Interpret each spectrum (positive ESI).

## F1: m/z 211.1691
strong (>30%): 95.0854 [C7H11+] 109.1011 [C8H13+] 135.1167 [C10H15+ (C3H8O2 lost)]
medium (5-30%): 67.0545 [C5H7+] 69.0701 [C5H9+] 81.0699 [C6H9+] 83.0492 [C5H7O+] 83.0856 [C6H11+] 107.0854 [C8H11+] 109.0647 [C7H9O+] 119.0854 121.1011 [C9H13+ (C4H10O2 lost)] 123.0803 [C8H11O+ (C5H12O lost)] 123.1166 [C9H15+ (C4H8O2 lost)] 133.1011 [C10H13+ (C3H10O2 lost)] 137.0960 [C9H13O+ (C4H10O lost)] 149.1324 [C11H17+ (C2H6O2 lost)] 151.1117 [C10H15O+ (C3H8O lost)] 151.1480 [C11H19+ (C2H4O2 lost)] 167.0702 175.1480 [C13H19+ (2 H2O lost)] 193.1584 [C13H21O+ (H2O lost)]
Result: Ion formula C13H23O2+; adduct and structure open. (p = 1.00). RT = 138 s

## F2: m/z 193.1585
strong (>30%): 109.1011 [C8H13+ (C5H8O lost)] 119.0854 [C9H11+ (C4H10O lost)] 133.1011 [C10H13+ (C3H8O lost)] 135.1167 [C10H15+ (C3H6O lost)] 175.1480 [C13H19+ (H2O lost)] 193.1581 [C13H21O+ precursor]
medium (5-30%): 69.0702 [C5H9+] 81.0700 [C6H9+] 83.0492 [C5H7O+] 87.0440 93.0698 [C7H9+] 95.0854 [C7H11+ (C6H10O lost)] 105.0698 [C8H9+ (C5H12O lost)] 107.0854 [C8H11+ (C5H10O lost)] 121.1010 [C9H13+ (C4H8O lost)] 123.0803 [C8H11O+ (C5H10 lost)] 126.0824 133.0647 135.0439 137.0961 [C9H13O+ (C4H8 lost)] 149.1325 [C11H17+ (C2H4O lost)] 161.0596
Result: Ion formula C13H21O+; adduct and structure open. (p = 1.00) May be an in-source fragment of F1. RT = 138 s

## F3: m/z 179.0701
strong (>30%): 119.0491 [C8H7O+ (C2H4O2 lost)] 147.0440 [C9H7O2+ coumaroyl acylium] 161.0597 [C10H9O2+ (H2O lost)] 179.0702 [C10H11O3+ precursor]
medium (5-30%): 55.0183 [C3H3O+] 73.0286 91.0541 [C7H7+ benzyl/tropylium] 105.0698 [C8H9+ (C2H2O3 lost)] 133.0647 [C9H9O+ (CH2O2 lost)]
weak (<5%): 95.0491 [C6H7O+ (C4H4O2 lost)] 115.0542 [C9H7+ (CH2O2 + H2O lost)] 123.0441 [C7H7O2+ (C3H4O lost)] 133.1010 136.0518 137.0597 [C8H9O2+ (C2H2O lost)] 146.0361 148.0472 162.0632
Result: Putatively Coniferyl aldehyde (C10H10O3, [M+H]+): COc1cc(C=CC=O)ccc1O. RT = 138 s

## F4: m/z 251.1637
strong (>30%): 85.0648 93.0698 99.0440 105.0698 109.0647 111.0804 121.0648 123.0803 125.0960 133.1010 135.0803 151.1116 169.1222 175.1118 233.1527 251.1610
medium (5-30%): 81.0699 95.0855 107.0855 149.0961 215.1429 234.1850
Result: No annotation. RT = 139 s

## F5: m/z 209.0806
strong (>30%): 55.0183 [C3H3O+] 121.0647 [C8H9O+ (C3H4O3 lost)] 145.0284 [C9H5O2+ (C2H8O2 lost)] 149.0597 [C9H9O2+ (C2H4O2 lost)] 177.0545 [C10H9O3+ feruloyl acylium] 191.0701 [C11H11O3+ (H2O lost)] 209.0807 [C11H13O4+ precursor]
medium (5-30%): 91.0541 [C7H7+ benzyl/tropylium] 93.0698 [C7H9+] 97.1011 103.0542 [C8H7+] 106.0413 107.0491 [C7H7O+] 117.0334 [C8H5O+ (C3H8O3 lost)] 125.0597 125.0959 131.0491 [C9H7O+ (C2H6O3 lost)] 147.0439 [C9H7O2+ coumaroyl acylium] 148.0518 153.0545 [C8H9O3+ (C3H4O lost)] 163.0753 181.0857
Result: Putatively Sinapaldehyde (C11H12O4, [M+H]+): COc1cc(C=CC=O)cc(OC)c1O. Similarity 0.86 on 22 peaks. RT = 140 s

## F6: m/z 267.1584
strong (>30%): 209.1170 [C12H17O3+ (C3H6O lost)] 267.1583 [C15H23O4+ precursor]
medium (5-30%): 93.0698 [C7H9+] 99.0439 [C5H7O2+] 101.0596 [C5H9O2+] 107.0854 [C8H11+] 121.1010 [C9H13+] 123.0803 [C8H11O+] 125.0595 [C7H9O2+] 139.1115 [C9H15O+] 149.0960 [C10H13O+] 163.1116 [C11H15O+] 167.1065 [C10H15O2+] 189.1271 [C13H17O+ (C2H6O3 lost)] 191.1064 [C12H15O2+ (C3H8O2 lost)] 197.1170 [C11H17O3+ (C4H6O lost)] 207.1377 [C13H19O2+ (C2H4O2 lost)] 210.1205 227.0590 231.1377 [C15H19O2+ (2 H2O lost)] 245.0692 249.1480 [C15H21O3+ (H2O lost)]
Result: Ion formula C15H23O4+; adduct and structure open. (p = 1.00). RT = 140 s

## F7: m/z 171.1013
strong (>30%): 55.0547 [C4H7+] 83.0855 [C6H11+ (C3H4O3 lost)] 97.1011 [C7H13+ (C2H2O3 lost)]
medium (5-30%): 55.0183 [C3H3O+] 67.0545 [C5H7+] 69.0337 [C4H5O+] 69.0701 [C5H9+] 79.0543 [C6H7+ (C3H8O3 lost)] 81.0699 [C6H9+ (C3H6O3 lost)] 83.0492 [C5H7O+ (C4H8O2 lost)] 93.0698 [C7H9+ (C2H6O3 lost)] 107.0854 [C8H11+ (CH2O2 + H2O lost)] 125.0960 [C8H13O+ (CH2O2 lost)]
weak (<5%): 59.0495 84.0888 91.0541 95.0855 98.1043 101.0960 111.0803 135.0803
Result: Ion formula C9H15O3+; adduct and structure open. (p = 1.00). RT = 140 s

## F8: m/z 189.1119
strong (>30%): 83.0856 [C6H11+] 97.1012 [C7H13+ (C2H4O4 lost)] 125.0960 [C8H13O+ (CH2O2 + H2O lost)] 189.1121 [C9H17O4+ precursor]
medium (5-30%): 55.0547 [C4H7+] 67.0545 [C5H7+] 69.0338 [C4H5O+] 69.0701 [C5H9+] 79.0544 [C6H7+] 81.0700 [C6H9+] 93.0698 [C7H9+ (C2H8O4 lost)] 107.0855 [C8H11+ (CH6O4 lost)] 108.0807 132.0807 135.0803 [C9H11O+ (3 H2O lost)] 143.1066 [C8H15O2+ (CH2O2 lost)] 153.0909 [C9H13O2+ (2 H2O lost)] 171.1018 [C9H15O3+ (H2O lost)] 172.1121
weak (<5%): 98.1045 111.0804 [C7H11O+ (C2H6O3 lost)] 126.0993
Result: [M+H]+, C9H16O4, C(CCCCCCC(=O)O)C(=O)O, Azelaic acid [level 2]. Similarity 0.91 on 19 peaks. RT = 141 s

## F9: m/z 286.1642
strong (>30%): 125.0596 [C7H9O2+] 209.1171 [C12H17O3+ (C2H7NO2 lost)] 245.0691 251.1274 [C14H19O4+ (H2O + NH3 lost)] 269.1377 [C14H21O5+ (NH3 lost)]
medium (5-30%): 81.0700 [C6H9+] 93.0699 [C7H9+] 95.0855 [C7H11+] 97.0649 [C6H9O+] 99.0439 [C5H7O2+] 101.0596 [C5H9O2+] 107.0853 [C8H11+] 111.0804 [C7H11O+] 123.0803 [C8H11O+] 125.0960 [C8H13O+] 127.0752 [C7H11O2+] 139.0750 [C8H11O2+] 163.1118 [C11H15O+] 205.1226 [C13H17O2+ (CH7NO3 lost)] 227.0586 233.1169 [C14H17O3+ (2 H2O + NH3 lost)] 263.0808
Result: Ion formula C14H24NO5+; adduct and structure open. (p = 0.96). RT = 142 s

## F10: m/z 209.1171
strong (>30%): 55.0183 [C3H3O+] 67.0545 [C5H7+] 79.0543 [C6H7+] 81.0336 [C5H5O+] 81.0699 [C6H9+] 91.0542 [C7H7+] 93.0698 [C7H9+] 95.0491 [C6H7O+] 97.0647 [C6H9O+] 106.0413 [C7H6O+•] 107.0491 [C7H7O+] 107.0854 [C8H11+] 121.0647 [C8H9O+ (C4H8O2 lost)] 121.1011 [C9H13+ (C3H4O3 lost)] 125.0596 [C7H9O2+ (C5H8O lost)] 145.1009 [C11H13+ (CH2O2 + H2O lost)] 149.0596 [C9H9O2+ (C3H8O lost)] 149.0960 [C10H13O+ (C2H4O2 lost)] 163.1116 [C11H15O+ (CH2O2 lost)] 177.0545
medium (5-30%): 135.1166 [C10H15+ (C2H2O3 lost)] 173.0960 [C12H13O+ (2 H2O lost)]
Result: Ion formula C12H17O3+; adduct and structure open. (p = 0.99). RT = 143 s

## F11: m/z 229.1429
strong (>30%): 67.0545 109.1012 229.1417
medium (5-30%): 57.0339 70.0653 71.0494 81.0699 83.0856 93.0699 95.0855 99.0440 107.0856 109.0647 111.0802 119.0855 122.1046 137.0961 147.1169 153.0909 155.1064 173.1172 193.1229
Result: No annotation. RT = 144 s

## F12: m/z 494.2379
strong (>30%): 107.0490 [C7H7O+] 133.0647 [C9H9O+]
medium (5-30%): 149.0596 [C9H9O2+] 177.0908 [C11H13O2+] 191.1064 [C12H15O2+] 297.1476 [C19H21O3+]
weak (<5%): 108.0524 121.0647 [C8H9O+] 134.0680 165.0909 [C10H13O2+] 279.1373 296.1353 315.1581 [C19H23O4+]
Result: 1,7-bis(4-hydroxyphenyl)-5-[(2R,3R,4S,5S,6R)-3,4,5-trihydroxy-6-(hydroxymethyl)oxan-2-yl]oxyheptan-3-one, C25H32O9, [M+NH4]+, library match (level 2). SMILES O=C(CCc1ccc(O)cc1)CC(CCc1ccc(O)cc1)OC1OC(CO)C(O)C(O)C1O A positional isomer or stereoisomer could give the same spectrum. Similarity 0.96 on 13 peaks. RT = 144 s

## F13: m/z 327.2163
strong (>30%): 133.0647 [C9H9O+] 137.0597 [C8H9O2+] 163.0754 [C10H11O2+]
medium (5-30%): 89.0597 121.0647 [C8H9O+] 123.0803 [C8H11O+] 125.0960 [C8H13O+] 131.0491 [C9H7O+] 133.0858 135.0803 [C9H11O+] 145.0648 [C10H9O+] 151.0754 [C9H11O2+] 295.1322
weak (<5%): 85.0648 99.0440 [C5H7O2+] 103.0542 [C8H7+] 105.0699 109.0647 [C7H9O+] 138.0631 164.0787 175.0753 263.1063
Result: Likely formula C18H30O5 ([M+H]+, ion C18H31O5+). (p = 0.93). RT = 146 s.
Structure candidates for C18H30O5 [M+H]+, most likely first: 9% 11-(4-hydroxy-3-methoxyphenyl)undecane-1,7,9-triol, COc1cc(CCC(O)CC(O)CCCCCCO)ccc1O; 4% CCCCCCC(O)C(O)C(O)CCc1ccc(O)c(OC)c1 (in silico); 87% something else

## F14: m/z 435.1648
strong (>30%): 167.0703 [C9H11O3+] 181.0496 [C9H9O4+] 233.0808 [C13H13O4+]
medium (5-30%): 107.0491 [C7H7O+] 127.0389 [C6H7O3+] 145.0648 [C10H9O+] 187.0755 [C12H11O2+] 201.0548 [C12H9O3+] 205.0861 [C12H13O3+] 219.1016 [C13H15O3+] 221.0808 [C12H13O4+] 263.0912 [C14H15O5+] 387.1436 [C21H23O7+ (CH4O2 lost)] 417.1537 [C22H25O8+ (H2O lost)]
weak (<5%): 70.0655 149.0602 159.0804 [C11H11O+] 173.0600 [C11H9O2+] 191.1070 [C12H15O2+] 251.0909 355.1188 399.1438
Result: Likely formula C22H26O9 ([M+H]+, ion C22H27O9+). (p = 0.97). RT = 147 s.
Structure candidates for C22H26O9 [M+H]+, most likely first: 45% Ciwujiatone, COc1cc(C(=O)C2COC(c3cc(OC)c(O)c(OC)c3)C2CO)cc(OC)c1O; 3% COc1cc(C2OCC3C2COC3(O)c2cc(OC)c(O)c(OC)c2)cc(OC)c1O (in silico); 52% something else

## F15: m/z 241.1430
strong (>30%): 95.0855 [C7H11+] 101.0597 [C5H9O2+] 121.1012 [C9H13+] 125.0961 [C8H13O+] 129.0546 [C6H9O3+] 137.0961 [C9H13O+] 139.1117 [C9H15O+] 163.1117 [C11H15O+ (C2H6O3 lost)] 181.1223 [C11H17O2+ (C2H4O2 lost)] 241.1430 [C13H21O4+ precursor]
medium (5-30%): 73.0287 [C3H5O2+] 81.0700 [C6H9+] 89.0597 [C4H9O2+] 93.0699 [C7H9+] 97.0649 [C6H9O+] 99.0441 [C5H7O2+] 107.0855 [C8H11+] 119.0856 [C9H11+] 123.0804 [C8H11O+] 163.0754 [C10H11O2+ (C3H10O2 lost)] 205.1227 [C13H17O2+ (2 H2O lost)] 223.1335 [C13H19O3+ (H2O lost)]
Result: Ion formula C13H21O4+; adduct and structure open. (p = 0.99). RT = 151 s

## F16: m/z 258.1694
strong (>30%): 95.0855 [C7H11+] 101.0597 [C5H9O2+] 121.1011 [C9H13+] 129.0546 [C6H9O3+] 139.1119 [C9H15O+] 181.1223 [C11H17O2+ (C2H7NO2 lost)] 223.1328 [C13H19O3+ (H2O + NH3 lost)] 241.1434 [C13H21O4+ (NH3 lost)]
medium (5-30%): 55.0548 [C4H7+] 81.0700 [C6H9+] 93.0700 [C7H9+] 99.0441 [C5H7O2+] 107.0855 [C8H11+] 119.0856 [C9H11+] 145.1013 [C11H13+] 163.1118 [C11H15O+ (C2H9NO3 lost)] 165.0914 [C10H13O2+ (C3H11NO2 lost)] 183.1017 [C10H15O3+ (C3H9NO lost)] 203.1276 [C10H19O4+ (C3H5N lost)] 205.1222 [C13H17O2+ (2 H2O + NH3 lost)] 235.0917 258.1689 [C13H24NO4+ precursor]
Result: Ion formula C13H24NO4+; adduct and structure open. (p = 1.00). RT = 151 s

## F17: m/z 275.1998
strong (>30%): 93.0699 [C7H9+] 95.0855 [C7H11+] 99.0440 [C5H7O2+] 107.0855 [C8H11+] 109.1013 [C8H13+] 119.0855 [C9H11+] 123.0804 [C8H11O+] 125.0962 [C8H13O+] 133.1012 [C10H13+] 135.0804 [C9H11O+] 135.1168 [C10H15+] 147.1168 [C11H15+] 149.0961 [C10H13O+] 275.2018 [C18H27O2+ precursor]
medium (5-30%): 81.0700 [C6H9+] 105.0701 [C8H9+] 109.0648 [C7H9O+] 121.1013 [C9H13+] 159.1167 [C12H15+] 175.1481 [C13H19+] 199.1481 [C15H19+ (C3H8O2 lost)] 257.1898 [C18H25O+ (H2O lost)]
Result: Ion formula C18H27O2+; adduct and structure open. (p = 1.00). RT = 153 s

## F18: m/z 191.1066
strong (>30%): 109.0648 [C7H9O+ (C5H6O lost)] 133.1012 [C10H13+ (C2H2O2 lost)] 145.1012 [C11H13+ (CH2O2 lost)] 191.1066 [C12H15O2+ precursor]
medium (5-30%): 81.0700 [C6H9+] 83.0493 [C5H7O+] 93.0699 [C7H9+ (C5H6O2 lost)] 97.0285 [C5H5O2+ (C7H10 lost)] 105.0699 [C8H9+ (C4H6O2 lost)] 107.0855 [C8H11+ (C4H4O2 lost)] 117.0698 [C9H9+ (C3H6O2 lost)] 119.0855 [C9H11+ (C3H4O2 lost)] 121.1013 [C9H13+ (C3H2O2 lost)] 131.0855 [C10H11+ (C2H4O2 lost)] 135.0807 [C9H11O+ (C3H4O lost)] 146.1050 147.1169 [C11H15+ (CO2 lost)] 149.0959 [C10H13O+ (C2H2O lost)] 149.1326 163.1117 [C11H15O+ (CO lost)] 173.0961 [C12H13O+ (H2O lost)] 173.1325
Result: Ion formula C12H15O2+; adduct and structure open. (p = 1.00). RT = 154 s

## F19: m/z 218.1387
strong (>30%): 113.0961 [C7H13O+] 141.0910 [C8H13O2+ (C2H7NO2 lost)]
medium (5-30%): 81.0700 [C6H9+] 85.0285 [C4H5O2+] 87.0442 [C4H7O2+] 95.0856 [C7H11+] 123.0804 [C8H11O+ (C2H9NO3 lost)] 186.0619 201.1119 [C10H17O4+ (NH3 lost)]
weak (<5%): 56.9653 57.0339 69.0701 79.0544 97.1012 99.0439 [C5H7O2+] 99.0805 105.0700 142.0945 159.1166 164.0482 177.0560 189.0911
Result: Likely formula C10H16O4 ([M+NH4]+, ion C10H20NO4+). (p = 0.96). RT = 154 s

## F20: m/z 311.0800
strong (>30%): 108.0444 [C6H6NO+] 156.0114 [C6H6NO2S+] 156.0768 [C6H10N3O2+] 311.0802 [C12H15N4O4S+ precursor]
medium (5-30%): 92.0495 [C6H6N+] 218.0232 [C6H8N3O4S+ (C6H7N lost)] 245.1032 [C12H13N4O2+ (H2O2S lost)]
weak (<5%): 65.0389 [C5H5+] 110.0599 [C6H8NO+] 127.0502 [C5H7N2O2+] 154.0612 [C6H8N3O2+] 155.0689 157.0148 157.0809 173.0583 230.0797
Result: Neutral formula C12H14N4O4S ([M+H]+); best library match Sulfadimethoxine, SMILES COc1cc(NS(=O)(=O)c2ccc(N)cc2)nc(OC)n1. The isomer Sulfadoxine (COc1ncnc(NS(=O)(=O)c2ccc(N)cc2)c1OC) fits about as well. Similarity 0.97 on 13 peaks. RT = 157 s

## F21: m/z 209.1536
strong (>30%): 71.0494 [C4H7O+] 93.0699 [C7H9+] 99.0440 [C5H7O2+] 99.0804 [C6H11O+] 109.1012 [C8H13+] 127.0753 [C7H11O2+ (C6H10 lost)] 133.1011 [C10H13+ (C3H8O2 lost)] 153.0910 [C9H13O2+ (C4H8 lost)]
medium (5-30%): 81.0700 [C6H9+] 83.0492 [C5H7O+] 107.0855 [C8H11+] 109.0648 [C7H9O+] 111.0804 [C7H11O+ (C6H10O lost)] 121.0647 [C8H9O+ (C5H12O lost)] 123.0804 [C8H11O+ (C5H10O lost)] 135.0804 [C9H11O+ (C4H10O lost)] 149.0598 149.1325 [C11H17+ (C2H4O2 lost)] 151.1117 [C10H15O+ (C3H6O lost)] 165.1274 [C11H17O+ (C2H4O lost)] 173.1325 [C13H17+ (2 H2O lost)] 209.1532 [C13H21O2+ precursor]
Result: Ion formula C13H21O2+; adduct and structure open. (p = 1.00). RT = 157 s

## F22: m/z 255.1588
strong (>30%): 169.0860 [C9H13O3+ (C5H10O lost)]
medium (5-30%): 87.0441 [C4H7O2+] 95.0855 [C7H11+] 123.0804 [C8H11O+] 141.0910 [C8H13O2+] 149.0598 151.0755 [C9H11O2+] 209.1537 [C13H21O2+ (CH2O2 lost)] 255.1587 [C14H23O4+ precursor]
weak (<5%): 69.0338 [C4H5O+] 71.0494 [C4H7O+] 81.0700 85.0285 89.0599 93.0699 97.0648 107.0855 109.0649 155.1069 [C9H15O2+] 170.0894 191.1432 237.1488
Result: Ion formula C14H23O4+; adduct and structure open. (p = 1.00). RT = 157 s

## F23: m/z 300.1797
strong (>30%): 89.0597 [C4H9O2+] 99.0440 [C5H7O2+] 119.0855 [C9H11+] 128.0706 137.0961 [C9H13O+] 149.0598 [C9H9O2+] 265.1429 [C15H21O4+ (H2O + NH3 lost)] 300.1793 [C15H26NO5+ precursor]
medium (5-30%): 67.0546 [C5H7+] 84.0809 93.0699 [C7H9+] 95.0855 [C7H11+] 109.1012 [C8H13+] 121.1011 [C9H13+] 133.0859 [C6H13O3+] 138.1278 140.0705 150.0632 183.1018 [C10H15O3+] 247.1327 [C15H19O3+ (2 H2O + NH3 lost)] 264.1590 [C15H22NO3+ (2 H2O lost)] 283.1775 [C15H25NO4+•]
Result: Ion formula C15H26NO5+; adduct and structure open. (p = 1.00). RT = 160 s

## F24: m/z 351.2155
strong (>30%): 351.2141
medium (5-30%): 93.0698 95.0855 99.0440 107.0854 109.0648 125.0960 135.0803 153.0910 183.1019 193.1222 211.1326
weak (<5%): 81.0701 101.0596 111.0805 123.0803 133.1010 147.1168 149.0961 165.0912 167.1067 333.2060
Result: No confident match or formula. RT = 161 s

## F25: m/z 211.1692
strong (>30%): 95.0855 [C7H11+] 105.0335 109.1012 [C8H13+] 135.1167 [C10H15+ (C3H8O2 lost)] 149.0597 175.1481 [C13H19+ (2 H2O lost)]
medium (5-30%): 69.0701 [C5H9+] 81.0700 [C6H9+] 83.0492 [C5H7O+] 83.0856 [C6H11+] 107.0855 [C8H11+] 109.0648 [C7H9O+] 119.0855 121.1011 [C9H13+ (C4H10O2 lost)] 123.0803 [C8H11O+ (C5H12O lost)] 123.1167 [C9H15+ (C4H8O2 lost)] 133.1011 [C10H13+ (C3H10O2 lost)] 137.0960 [C9H13O+ (C4H10O lost)] 149.1325 [C11H17+ (C2H6O2 lost)] 151.1117 [C10H15O+ (C3H8O lost)] 151.1481 [C11H19+ (C2H4O2 lost)] 193.1585 [C13H21O+ (H2O lost)]
Result: Likely formula C13H22O2 ([M+H]+, ion C13H23O2+). (p = 0.97). RT = 162 s

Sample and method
Source given for the study: environmental samples
MS platform: Q Exactive
Preparation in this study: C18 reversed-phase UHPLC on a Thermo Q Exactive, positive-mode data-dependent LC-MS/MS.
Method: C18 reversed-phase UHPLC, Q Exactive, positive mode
Data set: EMP 500 Metabolomics
Accession: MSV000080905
